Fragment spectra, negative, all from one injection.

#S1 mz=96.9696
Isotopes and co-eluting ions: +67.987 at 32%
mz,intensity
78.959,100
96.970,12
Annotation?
Ion formula H2O4P-; adduct and structure open. Possibly formed in the source. Eluted at 9.4 min. Energy setting: 57.
Peaks:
- 96.970 H2O4P- (precursor)
- 78.959 O3P- (loss of H2O)

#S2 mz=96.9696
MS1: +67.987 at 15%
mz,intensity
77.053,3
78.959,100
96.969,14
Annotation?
Ion formula H2O4P-; adduct and structure open. Possibly formed in the source. Eluted at 9.5 min. Energy setting: 57.
Peaks:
- 96.969 H2O4P- (precursor)
- 78.959 O3P- (loss of H2O)

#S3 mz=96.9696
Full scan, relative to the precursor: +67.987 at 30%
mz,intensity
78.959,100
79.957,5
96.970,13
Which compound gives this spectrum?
Ion formula H2O4P-; adduct and structure open. Possibly formed in the source. Eluted at 9.7 min. Energy setting: 57.
Peaks:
- 96.970 H2O4P- (precursor)
- 78.959 O3P- (loss of H2O)

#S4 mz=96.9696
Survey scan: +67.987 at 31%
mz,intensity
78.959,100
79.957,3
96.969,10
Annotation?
Ion formula H2O4P-; adduct and structure open. Possibly formed in the source. Eluted at 9.8 min. Energy setting: 57.
Peaks:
- 96.969 H2O4P- (precursor)
- 78.959 O3P- (loss of H2O)

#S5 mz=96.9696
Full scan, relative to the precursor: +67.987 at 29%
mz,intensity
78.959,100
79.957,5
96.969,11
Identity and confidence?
Ion formula H2O4P-; adduct and structure open. Possibly formed in the source. Eluted at 9.8 min. Energy setting: 57.
Peaks:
- 96.969 H2O4P- (precursor)
- 78.959 O3P- (loss of H2O)

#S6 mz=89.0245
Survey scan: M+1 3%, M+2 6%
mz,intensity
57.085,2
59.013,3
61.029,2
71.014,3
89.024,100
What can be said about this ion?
Ion C3H5O3-, likely [M-H]- of C3H6O3; structure open. Eluted at 11.3 min. Energy setting: 57.
Chance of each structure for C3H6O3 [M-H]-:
- 0.41 Dihydroxyacetone, O=C(CO)CO
- 0.11 3-(hydroxymethyl)oxiran-2-ol, OCC1OC1O
- 0.09 3-hydroxypropionic acid, O=C(O)CCO
- 0.39 none of these
Peaks:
- 89.024 C3H5O3- (precursor)
- 71.014 C3H3O2- (loss of H2O)
- 61.029 C2H5O2- (loss of CO)
- 59.013 C2H3O2- (loss of CH2O)

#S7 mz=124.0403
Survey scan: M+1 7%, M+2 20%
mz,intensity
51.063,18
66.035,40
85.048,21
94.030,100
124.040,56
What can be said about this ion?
Ion C6H6NO2-, likely [M-H]- of C6H7NO2; structure open. Eluted at 11.3 min. Energy setting: 57.
Chance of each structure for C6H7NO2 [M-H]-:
- 0.22 5-(hydroxymethyl)-1H-pyrrole-2-carbaldehyde, O=Cc1ccc(CO)[nH]1
- 0.13 4-(hydroxymethyl)-1H-pyrrole-2-carbaldehyde, O=Cc1cc(CO)c[nH]1
- 0.04 3-(hydroxymethyl)-1H-pyrrole-2-carbaldehyde, O=Cc1[nH]ccc1CO
- 0.61 none of these
Peaks:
- 124.040 C6H6NO2- (precursor)
- 94.030 C5H4NO- (loss of CH2O)
- 66.035 C4H4N- (loss of C2H2O2)

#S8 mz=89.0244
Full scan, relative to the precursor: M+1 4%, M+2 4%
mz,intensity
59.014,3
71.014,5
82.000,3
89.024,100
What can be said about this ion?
Ion C3H5O3-, likely [M-H]- of C3H6O3; structure open. Eluted at 11.4 min. Energy setting: 57.
Chance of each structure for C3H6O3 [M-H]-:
- 0.30 2-(hydroxymethyl)oxiran-2-ol, OCC1(O)CO1
- 0.13 Glyceraldehyde, O=CC(O)CO
- 0.08 Dihydroxyacetone, O=C(CO)CO
- 0.49 none of these
Peaks:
- 89.024 C3H5O3- (precursor)
- 71.014 C3H3O2- (loss of H2O)
- 59.014 C2H3O2- (loss of CH2O)

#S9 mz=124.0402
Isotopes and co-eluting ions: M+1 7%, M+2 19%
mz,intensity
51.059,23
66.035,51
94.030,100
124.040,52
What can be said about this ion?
Ion C6H6NO2-, likely [M-H]- of C6H7NO2; structure open. Eluted at 11.4 min. Energy setting: 57.
Chance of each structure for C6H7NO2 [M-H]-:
- 0.22 5-(hydroxymethyl)-1H-pyrrole-2-carbaldehyde, O=Cc1ccc(CO)[nH]1
- 0.13 4-(hydroxymethyl)-1H-pyrrole-2-carbaldehyde, O=Cc1cc(CO)c[nH]1
- 0.04 3-(hydroxymethyl)-1H-pyrrole-2-carbaldehyde, O=Cc1[nH]ccc1CO
- 0.61 none of these
Peaks:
- 124.040 C6H6NO2- (precursor)
- 94.030 C5H4NO- (loss of CH2O)
- 66.035 C4H4N- (loss of C2H2O2)

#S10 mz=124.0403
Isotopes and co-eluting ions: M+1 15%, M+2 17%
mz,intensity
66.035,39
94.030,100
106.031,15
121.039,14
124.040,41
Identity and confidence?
Ion C6H6NO2-, likely [M-H]- of C6H7NO2; structure open. Eluted at 11.6 min. Energy setting: 57.
Chance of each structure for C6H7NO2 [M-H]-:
- 0.14 5-(hydroxymethyl)-1H-pyrrole-2-carbaldehyde, O=Cc1ccc(CO)[nH]1
- 0.05 3-Hydroxypyridine-2-methanol, OCc1ncccc1O
- 0.81 none of these
Peaks:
- 124.040 C6H6NO2- (precursor)
- 94.030 C5H4NO- (loss of CH2O)
- 66.035 C4H4N- (loss of C2H2O2)

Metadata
Mass spectrometer: Thermo Q Exactive HF hybrid Orbitrap
Run type: blank
Dataset: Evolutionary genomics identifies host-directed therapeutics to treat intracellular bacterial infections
